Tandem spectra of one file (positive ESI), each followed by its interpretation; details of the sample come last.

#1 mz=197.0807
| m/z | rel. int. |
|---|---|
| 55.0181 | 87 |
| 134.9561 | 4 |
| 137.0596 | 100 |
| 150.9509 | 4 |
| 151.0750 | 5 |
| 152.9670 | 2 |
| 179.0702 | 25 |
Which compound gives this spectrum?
Likely formula C10H12O4 ([M+H]+, ion C10H13O4+). Class: Phenylpropanoic acids. (p = 1.00). Retention 128 s.
Ranked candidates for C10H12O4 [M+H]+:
- 4Hydroxy3MEthoxyPhenylPropionic acid, COc1cc(CCC(=O)O)ccc1O (0.19)
- 4-Methoxymelilotic acid, COc1ccc(CCC(=O)O)c(O)c1 (0.09)
- other (0.72)
Peaks:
- 179.0702 = C10H11O3+ (H2O lost)
- 151.0750 = C9H11O2+ (CH2O2 lost)
- 137.0596 = C8H9O2+ (C2H4O2 lost)
- 55.0181 = C3H3O+

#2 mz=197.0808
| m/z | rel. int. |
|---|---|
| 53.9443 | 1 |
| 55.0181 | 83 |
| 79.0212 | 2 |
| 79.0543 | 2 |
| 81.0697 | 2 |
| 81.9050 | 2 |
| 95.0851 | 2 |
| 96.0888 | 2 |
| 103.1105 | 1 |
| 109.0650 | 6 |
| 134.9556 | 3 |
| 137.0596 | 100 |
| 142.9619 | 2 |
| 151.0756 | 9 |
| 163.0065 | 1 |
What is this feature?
Likely formula C10H12O4 ([M+H]+, ion C10H13O4+). Class: Phenylpropanoic acids. (p = 0.97). Retention 129 s.
Ranked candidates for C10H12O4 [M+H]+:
- 4Hydroxy3MEthoxyPhenylPropionic acid, COc1cc(CCC(=O)O)ccc1O (0.19)
- 4-Methoxymelilotic acid, COc1ccc(CCC(=O)O)c(O)c1 (0.09)
- other (0.72)
Peaks:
- 151.0756 = C9H11O2+ (CH2O2 lost)
- 137.0596 = C8H9O2+ (C2H4O2 lost)
- 109.0650 = C7H9O+ (C3H4O3 lost)
- 55.0181 = C3H3O+

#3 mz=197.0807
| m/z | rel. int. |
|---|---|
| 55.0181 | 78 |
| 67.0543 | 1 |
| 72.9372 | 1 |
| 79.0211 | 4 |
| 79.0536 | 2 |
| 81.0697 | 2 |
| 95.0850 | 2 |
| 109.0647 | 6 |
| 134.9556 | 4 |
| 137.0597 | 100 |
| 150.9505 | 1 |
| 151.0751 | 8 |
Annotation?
Likely formula C10H12O4 ([M+H]+, ion C10H13O4+). (p = 0.86). Retention 128 s.
Peaks:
- 151.0751 = C9H11O2+ (CH2O2 lost)
- 137.0597 = C8H9O2+ (C2H4O2 lost)
- 109.0647 = C7H9O+ (C3H4O3 lost)
- 55.0181 = C3H3O+

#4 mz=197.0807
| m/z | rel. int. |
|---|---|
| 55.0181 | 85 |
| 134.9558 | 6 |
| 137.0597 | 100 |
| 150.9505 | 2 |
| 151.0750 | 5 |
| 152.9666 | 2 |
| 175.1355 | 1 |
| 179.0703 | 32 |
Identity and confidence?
Likely formula C10H12O4 ([M+H]+, ion C10H13O4+). Class: Phenylpropanoic acids. (p = 1.00). Retention 127 s.
Ranked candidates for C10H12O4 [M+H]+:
- 4Hydroxy3MEthoxyPhenylPropionic acid, COc1cc(CCC(=O)O)ccc1O (0.19)
- 4-Methoxymelilotic acid, COc1ccc(CCC(=O)O)c(O)c1 (0.09)
- other (0.72)
Peaks:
- 179.0703 = C10H11O3+ (H2O lost)
- 151.0750 = C9H11O2+ (CH2O2 lost)
- 137.0597 = C8H9O2+ (C2H4O2 lost)
- 55.0181 = C3H3O+

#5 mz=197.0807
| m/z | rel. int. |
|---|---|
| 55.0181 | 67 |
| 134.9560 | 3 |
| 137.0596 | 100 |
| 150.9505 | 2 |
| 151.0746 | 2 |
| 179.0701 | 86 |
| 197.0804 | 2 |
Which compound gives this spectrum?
Likely formula C10H12O4 ([M+H]+, ion C10H13O4+). (p = 1.00). Retention 128 s.
Ranked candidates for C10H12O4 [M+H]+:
- 4Hydroxy3MEthoxyPhenylPropionic acid, COc1cc(CCC(=O)O)ccc1O (0.19)
- 4-Methoxymelilotic acid, COc1ccc(CCC(=O)O)c(O)c1 (0.09)
- other (0.72)
Peaks:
- 197.0804 = C10H13O4+ (precursor)
- 179.0701 = C10H11O3+ (H2O lost)
- 137.0596 = C8H9O2+ (C2H4O2 lost)
- 55.0181 = C3H3O+

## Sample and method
Preparation in this study: LC-accurate mass MS/MS in positive ESI mode with a PFP column; mixtures of compound standards.
Method: positive ESI, PFP column
Run type: standard
Material: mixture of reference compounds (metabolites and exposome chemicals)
Title: 2022 CASMI Contest - Raw Data
MassIVE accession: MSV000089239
